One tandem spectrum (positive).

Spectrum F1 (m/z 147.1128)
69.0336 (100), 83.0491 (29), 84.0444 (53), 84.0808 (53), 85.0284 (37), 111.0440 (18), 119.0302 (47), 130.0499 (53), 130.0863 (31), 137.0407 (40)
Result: Composition C6H15N2O2+; not identified further. RT 99 s.
Peak formulas, by exact mass: 69.0336 C4H5O+ (loss of C2H10N2O); 83.0491 C5H7O+ (loss of CH8N2O); 84.0444 C4H6NO+ (loss of C2H9NO); 84.0808 C5H10N+ (loss of CH5NO2); 130.0863 C6H12NO2+ (loss of NH3)

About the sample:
Sample origin: Homo sapiens
Method: LC-MS/MS positive, data-dependent MS2 setting IE1
Material: meconium
Study: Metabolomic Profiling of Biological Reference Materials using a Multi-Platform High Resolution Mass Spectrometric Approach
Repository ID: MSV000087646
